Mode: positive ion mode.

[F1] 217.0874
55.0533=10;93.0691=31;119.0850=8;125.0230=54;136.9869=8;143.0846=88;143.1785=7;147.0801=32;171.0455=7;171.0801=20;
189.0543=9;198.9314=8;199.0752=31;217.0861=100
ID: Ion formula C13H13O3+; adduct and structure open. Elutes at 225 s.
Peak assignments: 217.0861 C13H13O3+ (precursor); 199.0752 C13H11O2+ (loss of H2O); 189.0543 C11H9O3+ (loss of C2H4); 171.0801 C12H11O+ (loss of CH2O2); 147.0801 C10H11O+ (loss of C3H2O2); 143.0846 C11H11+ (loss of C2H2O3); 125.0230 C6H5O3+ (loss of C7H8); 119.0850 C9H11+ (loss of C4H2O3); 93.0691 C7H9+; 55.0533 C4H7+

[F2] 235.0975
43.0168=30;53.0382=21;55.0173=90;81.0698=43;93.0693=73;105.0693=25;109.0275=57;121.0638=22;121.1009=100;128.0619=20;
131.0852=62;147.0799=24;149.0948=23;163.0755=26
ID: Ion formula C13H15O4+; adduct and structure open. Elutes at 230 s.
Peak assignments: 163.0755 C10H11O2+ (loss of C3H4O2); 149.0948 C10H13O+ (loss of C3H2O3); 147.0799 C10H11O+ (loss of C3H4O3); 131.0852 C10H11+; 128.0619 C10H8+•; 121.1009 C9H13+; 121.0638 C8H9O+; 109.0275 C6H5O2+; 105.0693 C8H9+; 93.0693 C7H9+; 81.0698 C6H9+; 55.0173 C3H3O+; 53.0382 C4H5+; 43.0168 C2H3O+

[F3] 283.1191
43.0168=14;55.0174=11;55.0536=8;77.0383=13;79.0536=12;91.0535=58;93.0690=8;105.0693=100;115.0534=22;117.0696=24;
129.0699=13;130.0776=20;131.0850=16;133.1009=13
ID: Likely formula C14H18O6 ([M+H]+, ion C14H19O6+). Elutes at 221 s.
Peak assignments: 133.1009 C10H13+; 131.0850 C10H11+; 130.0776 C10H10+•; 129.0699 C10H9+; 117.0696 C9H9+; 115.0534 C9H7+; 105.0693 C8H9+; 93.0690 C7H9+; 91.0535 C7H7+; 79.0536 C6H7+; 77.0383 C6H5+; 55.0536 C4H7+; 55.0174 C3H3O+; 43.0168 C2H3O+

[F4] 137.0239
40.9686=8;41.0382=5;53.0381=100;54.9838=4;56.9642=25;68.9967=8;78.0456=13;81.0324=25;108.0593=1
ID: Ion formula C7H5O3+; adduct and structure open. Elutes at 229 s.
Peak assignments: 81.0324 C5H5O+ (loss of C2O2); 68.9967 C3HO2+ (loss of C4H4O); 53.0381 C4H5+ (loss of C3O3)
Structure candidates for C7H4O3 [M+H]+, most likely first: 7% 2,5-dihydroxybicyclo[4.1.0]hepta-1,3,5-trien-7-one, O=c1c2c(O)ccc(O)c12; 5% furo[2,3-b]pyran-6-one, O=c1ccc2ccoc2o1; 4% O=c1ccoc2ccoc12 (in silico); 3% furo[3,4-b]pyran-4-one, O=c1ccoc2cocc12; 81% something else

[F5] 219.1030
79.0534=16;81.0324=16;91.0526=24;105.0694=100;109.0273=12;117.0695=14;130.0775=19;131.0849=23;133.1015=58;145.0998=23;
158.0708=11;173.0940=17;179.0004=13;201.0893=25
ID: Ion formula C13H15O3+; adduct and structure open. Elutes at 225 s.
Peak assignments: 201.0893 C13H13O2+ (loss of H2O); 145.0998 C11H13+ (loss of C2H2O3); 133.1015 C10H13+ (loss of C3H2O3); 131.0849 C10H11+ (loss of C3H4O3); 130.0775 C10H10+•; 117.0695 C9H9+; 109.0273 C6H5O2+; 105.0694 C8H9+; 81.0324 C5H5O+; 79.0534 C6H7+

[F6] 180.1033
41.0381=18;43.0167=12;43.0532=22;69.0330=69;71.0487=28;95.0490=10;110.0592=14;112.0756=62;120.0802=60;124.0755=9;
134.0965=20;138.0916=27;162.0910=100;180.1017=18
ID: Likely formula C10H13NO2 ([M+H]+, ion C10H14NO2+). Elutes at 201 s.
Peak assignments: 180.1017 C10H14NO2+ (precursor); 162.0910 C10H12NO+ (loss of H2O); 138.0916 C8H12NO+ (loss of C2H2O); 134.0965 C9H12N+ (loss of CH2O2); 124.0755 C7H10NO+ (loss of C3H4O); 120.0802 C8H10N+ (loss of C2H4O2); 112.0756 C6H10NO+ (loss of C4H4O); 110.0592 C6H8NO+ (loss of C4H6O); 95.0490 C6H7O+ (loss of C4H7NO); 71.0487 C4H7O+; 69.0330 C4H5O+; 43.0532 C3H7+; 41.0381 C3H5+

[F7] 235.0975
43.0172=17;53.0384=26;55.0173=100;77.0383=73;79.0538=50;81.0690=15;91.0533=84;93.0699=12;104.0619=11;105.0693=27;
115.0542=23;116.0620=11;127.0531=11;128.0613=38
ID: Ion formula C13H15O4+; adduct and structure open. Elutes at 230 s.
Peak assignments: 128.0613 C10H8+•; 127.0531 C10H7+; 116.0620 C9H8+•; 115.0542 C9H7+; 105.0693 C8H9+; 104.0619 C8H8+•; 93.0699 C7H9+; 91.0533 C7H7+; 81.0690 C6H9+; 79.0538 C6H7+; 77.0383 C6H5+; 55.0173 C3H3O+; 53.0384 C4H5+; 43.0172 C2H3O+

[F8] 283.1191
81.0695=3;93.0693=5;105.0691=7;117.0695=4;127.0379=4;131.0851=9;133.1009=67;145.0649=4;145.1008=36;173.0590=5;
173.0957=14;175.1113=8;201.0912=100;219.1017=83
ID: Likely formula C14H18O6 ([M+H]+, ion C14H19O6+). Elutes at 220 s.
Peak assignments: 219.1017 C13H15O3+ (loss of CH2O2 + H2O); 201.0912 C13H13O2+ (loss of CH6O4); 175.1113 C12H15O+; 173.0957 C12H13O+; 173.0590 C11H9O2+; 145.1008 C11H13+; 145.0649 C10H9O+; 133.1009 C10H13+; 131.0851 C10H11+; 127.0379 C6H7O3+; 117.0695 C9H9+; 105.0691 C8H9+; 93.0693 C7H9+

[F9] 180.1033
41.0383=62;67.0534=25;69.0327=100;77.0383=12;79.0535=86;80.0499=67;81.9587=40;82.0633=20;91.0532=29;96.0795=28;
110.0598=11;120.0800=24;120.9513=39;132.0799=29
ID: Ion formula C10H14NO2+; adduct and structure open. Elutes at 207 s.
Peak assignments: 132.0799 C9H10N+ (loss of CH4O2); 120.0800 C8H10N+ (loss of C2H4O2); 110.0598 C6H8NO+ (loss of C4H6O); 96.0795 C6H10N+ (loss of C4H4O2); 91.0532 C7H7+ (loss of C3H7NO2); 80.0499 C5H6N+; 79.0535 C6H7+; 77.0383 C6H5+; 69.0327 C4H5O+; 67.0534 C5H7+; 41.0383 C3H5+

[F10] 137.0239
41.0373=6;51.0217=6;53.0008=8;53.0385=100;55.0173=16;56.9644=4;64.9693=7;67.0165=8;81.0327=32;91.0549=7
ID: Ion formula C7H5O3+; adduct and structure open. Elutes at 227 s.
Peak assignments: 81.0327 C5H5O+ (loss of C2O2); 55.0173 C3H3O+ (loss of C4H2O2); 53.0385 C4H5+ (loss of C3O3)
Structure candidates for C7H4O3 [M+H]+, most likely first: 7% 2,5-dihydroxybicyclo[4.1.0]hepta-1,3,5-trien-7-one, O=c1c2c(O)ccc(O)c12; 5% furo[2,3-b]pyran-6-one, O=c1ccc2ccoc2o1; 4% O=c1ccoc2ccoc12 (in silico); 3% furo[3,4-b]pyran-4-one, O=c1ccoc2cocc12; 81% something else

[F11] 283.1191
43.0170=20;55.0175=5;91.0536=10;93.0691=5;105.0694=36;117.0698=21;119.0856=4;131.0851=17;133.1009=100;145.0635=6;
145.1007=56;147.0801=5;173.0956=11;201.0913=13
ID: Likely formula C14H18O6 ([M+H]+, ion C14H19O6+). Elutes at 220 s.
Peak assignments: 201.0913 C13H13O2+ (loss of CH6O4); 173.0956 C12H13O+; 147.0801 C10H11O+; 145.1007 C11H13+; 145.0635 C10H9O+; 133.1009 C10H13+; 131.0851 C10H11+; 119.0856 C9H11+; 117.0698 C9H9+; 105.0694 C8H9+; 93.0691 C7H9+; 91.0536 C7H7+; 55.0175 C3H3O+; 43.0170 C2H3O+

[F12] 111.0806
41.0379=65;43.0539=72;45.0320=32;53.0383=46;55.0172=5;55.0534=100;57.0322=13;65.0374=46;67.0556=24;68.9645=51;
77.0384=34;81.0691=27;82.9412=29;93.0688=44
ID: Tentative composition C7H11O+. Elutes at 230 s.
Peak assignments: 93.0688 C7H9+ (loss of H2O); 81.0691 C6H9+ (loss of CH2O); 77.0384 C6H5+ (loss of CH6O); 65.0374 C5H5+ (loss of C2H6O); 55.0534 C4H7+ (loss of C3H4O); 55.0172 C3H3O+ (loss of C4H8); 53.0383 C4H5+ (loss of C3H6O); 43.0539 C3H7+ (loss of C4H4O); 41.0379 C3H5+ (loss of C4H6O)

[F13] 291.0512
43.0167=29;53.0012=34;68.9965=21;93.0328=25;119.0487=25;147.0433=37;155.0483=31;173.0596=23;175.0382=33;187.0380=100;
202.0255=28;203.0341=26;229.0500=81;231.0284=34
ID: Ion formula C14H11O7+; adduct and structure open. Elutes at 199 s.
Peak assignments: 231.0284 C12H7O5+ (loss of C2H4O2); 229.0500 C13H9O4+ (loss of CH2O3); 203.0341 C11H7O4+ (loss of C3H4O3); 202.0255 C11H6O4+•; 187.0380 C11H7O3+; 175.0382 C10H7O3+; 173.0596 C11H9O2+; 155.0483 C11H7O+; 147.0433 C9H7O2+; 119.0487 C8H7O+; 93.0328 C6H5O+; 68.9965 C3HO2+; 53.0012 C3HO+; 43.0167 C2H3O+

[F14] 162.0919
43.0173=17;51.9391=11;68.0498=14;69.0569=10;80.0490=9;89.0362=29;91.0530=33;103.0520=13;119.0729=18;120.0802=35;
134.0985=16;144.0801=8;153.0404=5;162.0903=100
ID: Likely formula C10H11NO ([M+H]+, ion C10H12NO+). Elutes at 203 s.
Peak assignments: 162.0903 C10H12NO+ (precursor); 144.0801 C10H10N+ (loss of H2O); 120.0802 C8H10N+ (loss of C2H2O); 119.0729 C8H9N+•; 91.0530 C7H7+ (loss of C3H5NO); 80.0490 C5H6N+ (loss of C5H6O); 68.0498 C4H6N+ (loss of C6H6O); 43.0173 C2H3O+

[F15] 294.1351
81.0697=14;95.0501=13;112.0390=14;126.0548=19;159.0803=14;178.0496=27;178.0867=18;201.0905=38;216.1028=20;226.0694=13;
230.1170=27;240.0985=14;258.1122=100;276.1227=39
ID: Likely formula C15H19NO5 ([M+H]+, ion C15H20NO5+). Elutes at 228 s.
Peak assignments: 276.1227 C15H18NO4+ (loss of H2O); 258.1122 C15H16NO3+ (loss of 2 H2O); 240.0985 C12H16O5+•; 230.1170 C14H16NO2+ (loss of CH2O2 + H2O); 226.0694 C10H12NO5+ (loss of C5H8); 201.0905 C13H13O2+ (loss of C2H7NO3); 178.0867 C10H12NO2+; 178.0496 C9H8NO3+; 159.0803 C11H11O+; 126.0548 C6H8NO2+; 112.0390 C5H6NO2+; 81.0697 C6H9+

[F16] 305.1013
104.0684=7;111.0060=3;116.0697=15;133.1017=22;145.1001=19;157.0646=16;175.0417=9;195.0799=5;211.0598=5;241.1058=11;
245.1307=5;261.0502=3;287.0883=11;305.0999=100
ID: Likely formula C14H18O6 ([M+Na]+, ion C14H18NaO6+). This ion alone may not settle the call. Elutes at 218 s.
Peak assignments: 305.0999 C14H18NaO6+ (precursor); 287.0883 C14H16NaO5+ (loss of H2O); 241.1058 C12H17O5+ (loss of C2HNaO); 211.0598 C10H11O5+ (loss of C4H7NaO); 157.0646 C11H9O+; 145.1001 C11H13+; 133.1017 C10H13+

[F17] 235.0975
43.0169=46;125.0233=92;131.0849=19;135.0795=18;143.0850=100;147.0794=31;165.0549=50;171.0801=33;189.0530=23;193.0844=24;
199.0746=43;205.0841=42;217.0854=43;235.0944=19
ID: Ion formula C13H15O4+; adduct and structure open. Elutes at 226 s.
Peak assignments: 235.0944 C13H15O4+ (precursor); 217.0854 C13H13O3+ (loss of H2O); 205.0841 C12H13O3+ (loss of CH2O); 199.0746 C13H11O2+ (loss of 2 H2O); 193.0844 C11H13O3+ (loss of C2H2O); 189.0530 C11H9O3+ (loss of C2H6O); 171.0801 C12H11O+ (loss of CH2O2 + H2O); 165.0549 C9H9O3+ (loss of C4H6O); 147.0794 C10H11O+ (loss of C3H4O3); 143.0850 C11H11+ (loss of C2H4O4); 135.0795 C9H11O+; 131.0849 C10H11+; 125.0233 C6H5O3+; 43.0169 C2H3O+

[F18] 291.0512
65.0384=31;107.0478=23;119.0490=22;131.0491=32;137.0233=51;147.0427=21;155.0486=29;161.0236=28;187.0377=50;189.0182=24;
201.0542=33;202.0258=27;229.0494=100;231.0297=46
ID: Ion formula C14H11O7+; adduct and structure open. Elutes at 204 s.
Peak assignments: 229.0494 C13H9O4+ (loss of CH2O3); 202.0258 C11H6O4+•; 201.0542 C12H9O3+ (loss of C2H2O4); 187.0377 C11H7O3+; 161.0236 C9H5O3+; 155.0486 C11H7O+; 147.0427 C9H7O2+; 137.0233 C7H5O3+; 131.0491 C9H7O+; 119.0490 C8H7O+; 107.0478 C7H7O+; 65.0384 C5H5+

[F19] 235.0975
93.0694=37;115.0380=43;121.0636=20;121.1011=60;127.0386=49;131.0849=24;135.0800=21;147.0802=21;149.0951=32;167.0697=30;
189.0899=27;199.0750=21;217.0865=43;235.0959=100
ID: Likely formula C13H14O4 ([M+H]+, ion C13H15O4+). Elutes at 230 s.
Peak assignments: 235.0959 C13H15O4+ (precursor); 199.0750 C13H11O2+ (loss of 2 H2O); 189.0899 C12H13O2+ (loss of CH2O2); 167.0697 C9H11O3+ (loss of C4H4O); 149.0951 C10H13O+ (loss of C3H2O3); 147.0802 C10H11O+ (loss of C3H4O3); 135.0800 C9H11O+; 131.0849 C10H11+; 127.0386 C6H7O3+; 121.1011 C9H13+; 121.0636 C8H9O+; 115.0380 C5H7O3+; 93.0694 C7H9+
Structure candidates for C13H14O4 [M+H]+, most likely first: 14% CC1OC(=O)C2=C1OC1C=CCC(C)(C1)C2=O; 86% something else

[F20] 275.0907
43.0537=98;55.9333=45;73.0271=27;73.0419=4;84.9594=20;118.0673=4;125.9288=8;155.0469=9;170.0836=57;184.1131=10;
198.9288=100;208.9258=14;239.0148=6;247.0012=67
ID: No confident match or formula. Elutes at 224 s.

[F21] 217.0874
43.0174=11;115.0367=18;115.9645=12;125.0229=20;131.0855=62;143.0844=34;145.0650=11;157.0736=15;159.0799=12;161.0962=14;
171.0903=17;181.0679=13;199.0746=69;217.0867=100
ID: Ion formula C13H13O3+; adduct and structure open. Elutes at 230 s.
Peak assignments: 217.0867 C13H13O3+ (precursor); 199.0746 C13H11O2+ (loss of H2O); 161.0962 C11H13O+ (loss of C2O2); 159.0799 C11H11O+ (loss of C2H2O2); 145.0650 C10H9O+ (loss of C3H4O2); 143.0844 C11H11+ (loss of C2H2O3); 131.0855 C10H11+ (loss of C3H2O3); 125.0229 C6H5O3+ (loss of C7H8); 43.0174 C2H3O+

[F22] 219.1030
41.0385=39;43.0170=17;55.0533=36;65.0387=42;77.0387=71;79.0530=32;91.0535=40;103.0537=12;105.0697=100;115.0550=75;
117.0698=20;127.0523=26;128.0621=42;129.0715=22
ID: Ion formula C13H15O3+; adduct and structure open. Elutes at 222 s.
Peak assignments: 128.0621 C10H8+•; 117.0698 C9H9+; 105.0697 C8H9+; 103.0537 C8H7+; 91.0535 C7H7+; 79.0530 C6H7+; 77.0387 C6H5+; 65.0387 C5H5+; 55.0533 C4H7+; 43.0170 C2H3O+; 41.0385 C3H5+

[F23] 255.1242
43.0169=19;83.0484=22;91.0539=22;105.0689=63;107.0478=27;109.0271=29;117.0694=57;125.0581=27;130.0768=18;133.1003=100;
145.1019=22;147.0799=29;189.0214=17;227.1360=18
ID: Likely formula C13H18O5 ([M+H]+, ion C13H19O5+). Elutes at 198 s.
Peak assignments: 147.0799 C10H11O+; 133.1003 C10H13+; 130.0768 C10H10+•; 117.0694 C9H9+; 109.0271 C6H5O2+; 107.0478 C7H7O+; 105.0689 C8H9+; 91.0539 C7H7+; 83.0484 C5H7O+; 43.0169 C2H3O+

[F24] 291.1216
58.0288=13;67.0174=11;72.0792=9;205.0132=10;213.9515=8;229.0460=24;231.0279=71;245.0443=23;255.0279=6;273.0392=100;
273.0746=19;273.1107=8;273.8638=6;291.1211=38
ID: Unassigned. Elutes at 219 s.

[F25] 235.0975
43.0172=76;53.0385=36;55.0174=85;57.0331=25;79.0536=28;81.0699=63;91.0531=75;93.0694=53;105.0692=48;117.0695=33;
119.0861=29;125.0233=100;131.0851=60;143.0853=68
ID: Ion formula C13H15O4+; adduct and structure open. Elutes at 227 s.
Peak assignments: 143.0853 C11H11+ (loss of C2H4O4); 131.0851 C10H11+; 125.0233 C6H5O3+; 119.0861 C9H11+; 117.0695 C9H9+; 105.0692 C8H9+; 93.0694 C7H9+; 91.0531 C7H7+; 81.0699 C6H9+; 79.0536 C6H7+; 57.0331 C3H5O+; 55.0174 C3H3O+; 53.0385 C4H5+; 43.0172 C2H3O+

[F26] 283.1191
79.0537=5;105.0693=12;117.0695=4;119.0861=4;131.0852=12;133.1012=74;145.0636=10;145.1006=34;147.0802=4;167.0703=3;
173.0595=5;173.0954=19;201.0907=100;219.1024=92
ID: Likely formula C14H18O6 ([M+H]+, ion C14H19O6+). Elutes at 223 s.
Peak assignments: 201.0907 C13H13O2+ (loss of CH6O4); 173.0954 C12H13O+; 173.0595 C11H9O2+; 145.1006 C11H13+; 145.0636 C10H9O+; 133.1012 C10H13+; 131.0852 C10H11+; 119.0861 C9H11+; 105.0693 C8H9+; 79.0537 C6H7+

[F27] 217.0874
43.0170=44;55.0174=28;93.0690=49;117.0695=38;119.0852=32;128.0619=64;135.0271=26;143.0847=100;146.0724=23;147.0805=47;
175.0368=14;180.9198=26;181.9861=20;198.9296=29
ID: Ion formula C13H13O3+; adduct and structure open. Elutes at 228 s.
Peak assignments: 147.0805 C10H11O+ (loss of C3H2O2); 146.0724 C10H10O+•; 143.0847 C11H11+ (loss of C2H2O3); 128.0619 C10H8+•; 119.0852 C9H11+ (loss of C4H2O3); 117.0695 C9H9+; 93.0690 C7H9+; 55.0174 C3H3O+; 43.0170 C2H3O+

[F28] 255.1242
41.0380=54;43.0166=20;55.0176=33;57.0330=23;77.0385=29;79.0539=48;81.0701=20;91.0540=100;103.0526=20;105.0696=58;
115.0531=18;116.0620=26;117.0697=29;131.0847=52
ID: Likely formula C13H18O5 ([M+H]+, ion C13H19O5+). Elutes at 198 s.
Peak assignments: 131.0847 C10H11+; 117.0697 C9H9+; 116.0620 C9H8+•; 115.0531 C9H7+; 105.0696 C8H9+; 91.0540 C7H7+; 81.0701 C6H9+; 79.0539 C6H7+; 77.0385 C6H5+; 57.0330 C3H5O+; 55.0176 C3H3O+; 41.0380 C3H5+

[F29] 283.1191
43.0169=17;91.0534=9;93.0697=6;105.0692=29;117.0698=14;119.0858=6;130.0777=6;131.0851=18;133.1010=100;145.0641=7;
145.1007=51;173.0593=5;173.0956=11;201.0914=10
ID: Likely formula C14H18O6 ([M+H]+, ion C14H19O6+). Elutes at 221 s.
Peak assignments: 201.0914 C13H13O2+ (loss of CH6O4); 173.0956 C12H13O+; 173.0593 C11H9O2+; 145.1007 C11H13+; 145.0641 C10H9O+; 133.1010 C10H13+; 131.0851 C10H11+; 119.0858 C9H11+; 117.0698 C9H9+; 105.0692 C8H9+; 93.0697 C7H9+; 91.0534 C7H7+; 43.0169 C2H3O+

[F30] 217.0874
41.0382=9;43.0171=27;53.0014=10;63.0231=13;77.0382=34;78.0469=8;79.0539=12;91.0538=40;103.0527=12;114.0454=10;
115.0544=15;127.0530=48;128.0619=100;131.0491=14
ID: Ion formula C13H13O3+; adduct and structure open. Elutes at 226 s.
Peak assignments: 131.0491 C9H7O+ (loss of C4H6O2); 128.0619 C10H8+•; 127.0530 C10H7+ (loss of C3H6O3); 115.0544 C9H7+; 114.0454 C9H6+•; 91.0538 C7H7+; 79.0539 C6H7+; 77.0382 C6H5+; 63.0231 C5H3+; 53.0014 C3HO+; 43.0171 C2H3O+; 41.0382 C3H5+

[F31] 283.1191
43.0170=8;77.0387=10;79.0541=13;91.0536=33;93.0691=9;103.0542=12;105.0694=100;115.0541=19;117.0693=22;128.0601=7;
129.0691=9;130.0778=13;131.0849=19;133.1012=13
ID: Likely formula C14H18O6 ([M+H]+, ion C14H19O6+). Elutes at 224 s.
Peak assignments: 133.1012 C10H13+; 131.0849 C10H11+; 130.0778 C10H10+•; 129.0691 C10H9+; 117.0693 C9H9+; 115.0541 C9H7+; 105.0694 C8H9+; 103.0542 C8H7+; 93.0691 C7H9+; 91.0536 C7H7+; 79.0541 C6H7+; 77.0387 C6H5+; 43.0170 C2H3O+

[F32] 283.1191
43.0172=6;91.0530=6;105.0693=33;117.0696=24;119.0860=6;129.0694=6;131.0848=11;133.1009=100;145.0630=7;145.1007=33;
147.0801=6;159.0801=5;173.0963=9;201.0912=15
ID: Likely formula C14H18O6 ([M+H]+, ion C14H19O6+). Elutes at 223 s.
Peak assignments: 201.0912 C13H13O2+ (loss of CH6O4); 173.0963 C12H13O+; 159.0801 C11H11O+; 147.0801 C10H11O+; 145.1007 C11H13+; 133.1009 C10H13+; 131.0848 C10H11+; 129.0694 C10H9+; 119.0860 C9H11+; 117.0696 C9H9+; 105.0693 C8H9+; 91.0530 C7H7+; 43.0172 C2H3O+

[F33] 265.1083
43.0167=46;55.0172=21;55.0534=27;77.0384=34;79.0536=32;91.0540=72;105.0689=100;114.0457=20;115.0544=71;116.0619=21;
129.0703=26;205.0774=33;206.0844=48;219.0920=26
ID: Ion formula C14H17O5+; adduct and structure open. Elutes at 222 s.
Peak assignments: 129.0703 C10H9+; 116.0619 C9H8+•; 115.0544 C9H7+; 114.0457 C9H6+•; 105.0689 C8H9+; 91.0540 C7H7+; 79.0536 C6H7+; 77.0384 C6H5+; 55.0534 C4H7+; 55.0172 C3H3O+; 43.0167 C2H3O+

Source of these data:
The study covers: Aspergillus parvulus, Aspergillus christenseniae, Talaromyces islandicus, Penicillium cf. griseofulvum
Mass spectrometer: 6545 Q-TOF LC/MS
Title: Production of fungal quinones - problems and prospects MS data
